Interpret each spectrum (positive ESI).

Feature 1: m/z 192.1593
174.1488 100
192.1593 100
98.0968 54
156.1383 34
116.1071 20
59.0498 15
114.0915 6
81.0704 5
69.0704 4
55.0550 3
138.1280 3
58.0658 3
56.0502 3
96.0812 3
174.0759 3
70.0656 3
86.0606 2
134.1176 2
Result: [M+H]+, C9H21NO3, CC(O)CN(CC(C)O)CC(C)O, Triisopropanolamine [level 2] Stereochemistry is not determined. Elutes at 763 s.

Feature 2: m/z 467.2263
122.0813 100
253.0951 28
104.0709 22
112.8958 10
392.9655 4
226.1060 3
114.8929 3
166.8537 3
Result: C23H30F3N4O3+ fits the precursor and fragments; [M+H]+ of C23H29F3N4O3. Structure not assigned. Elutes at 756 s.

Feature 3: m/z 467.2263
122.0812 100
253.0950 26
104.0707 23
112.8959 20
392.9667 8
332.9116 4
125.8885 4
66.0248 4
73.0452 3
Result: Ion C23H30F3N4O3+; neutral C23H29F3N4O3, RDBE 10; structure open. Elutes at 773 s.

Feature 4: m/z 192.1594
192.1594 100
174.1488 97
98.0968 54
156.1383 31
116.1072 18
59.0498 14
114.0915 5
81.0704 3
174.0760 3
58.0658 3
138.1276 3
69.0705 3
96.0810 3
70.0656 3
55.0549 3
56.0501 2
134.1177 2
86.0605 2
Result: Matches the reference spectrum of Triisopropanolamine. Formula C9H21NO3, ion [M+H]+, structure CC(O)CN(CC(C)O)CC(C)O. A positional isomer or stereoisomer could give the same spectrum. Elutes at 747 s.

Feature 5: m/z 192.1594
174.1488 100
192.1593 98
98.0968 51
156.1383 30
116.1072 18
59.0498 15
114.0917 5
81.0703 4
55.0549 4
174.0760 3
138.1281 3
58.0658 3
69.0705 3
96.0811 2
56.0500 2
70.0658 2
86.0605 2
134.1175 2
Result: C9H21NO3, seen as [M+H]+. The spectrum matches Triisopropanolamine, CC(O)CN(CC(C)O)CC(C)O (MSI level 2). Elutes at 773 s.

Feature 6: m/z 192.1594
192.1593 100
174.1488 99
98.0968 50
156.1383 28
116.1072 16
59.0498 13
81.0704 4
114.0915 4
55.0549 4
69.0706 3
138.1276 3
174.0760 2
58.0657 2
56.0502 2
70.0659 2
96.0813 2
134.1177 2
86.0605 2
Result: Triisopropanolamine, C9H21NO3, [M+H]+, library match (level 2). SMILES CC(O)CN(CC(C)O)CC(C)O. Elutes at 768 s.

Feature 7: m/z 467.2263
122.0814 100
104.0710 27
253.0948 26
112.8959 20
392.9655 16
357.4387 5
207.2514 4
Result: Best formula C23H29F3N4O3 as [M+H]+; not identified further. Elutes at 768 s.

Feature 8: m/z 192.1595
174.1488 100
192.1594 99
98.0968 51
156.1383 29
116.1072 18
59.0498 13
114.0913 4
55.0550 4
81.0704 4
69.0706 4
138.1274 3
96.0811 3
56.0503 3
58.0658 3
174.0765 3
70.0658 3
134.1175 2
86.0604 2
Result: Triisopropanolamine, C9H21NO3, [M+H]+, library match (level 2). SMILES CC(O)CN(CC(C)O)CC(C)O A positional isomer or stereoisomer could give the same spectrum. Elutes at 757 s.

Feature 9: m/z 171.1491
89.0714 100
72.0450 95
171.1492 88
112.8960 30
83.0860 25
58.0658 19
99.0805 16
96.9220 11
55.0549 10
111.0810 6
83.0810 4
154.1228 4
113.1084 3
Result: C9H19N2O+; most likely C9H18N2O as [M+H]+. No structure assigned. Elutes at 773 s.
Ranked candidates for C9H18N2O [M+H]+: 3-Cyclohexyl-1,1-dimethylurea, CN(C)C(=O)NC1CCCCC1: 26% | other: 74%

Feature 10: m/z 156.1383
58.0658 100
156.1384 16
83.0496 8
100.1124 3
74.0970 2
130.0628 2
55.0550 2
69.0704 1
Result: The ion is C9H18NO+. Likely class: Piperidines. May be an in-source fragment. Elutes at 762 s.

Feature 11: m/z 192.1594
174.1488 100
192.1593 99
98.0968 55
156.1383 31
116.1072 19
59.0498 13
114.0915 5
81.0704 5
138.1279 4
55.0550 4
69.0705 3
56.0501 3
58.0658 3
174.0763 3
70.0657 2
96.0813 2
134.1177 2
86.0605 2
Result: Level 2: Triisopropanolamine | C9H21NO3 | [M+H]+ | CC(O)CN(CC(C)O)CC(C)O. Elutes at 752 s.

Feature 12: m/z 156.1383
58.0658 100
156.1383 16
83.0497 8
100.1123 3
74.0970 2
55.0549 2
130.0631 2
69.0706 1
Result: The ion is C9H18NO+. Likely class: Piperidines. May be an in-source fragment. Elutes at 768 s.

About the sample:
MS platform: Q Exactive HF
Preparation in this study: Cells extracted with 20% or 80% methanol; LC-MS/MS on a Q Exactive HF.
Run type: pooled QC
Project: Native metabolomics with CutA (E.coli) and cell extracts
Keywords: Native metabolomics, CutA
Repository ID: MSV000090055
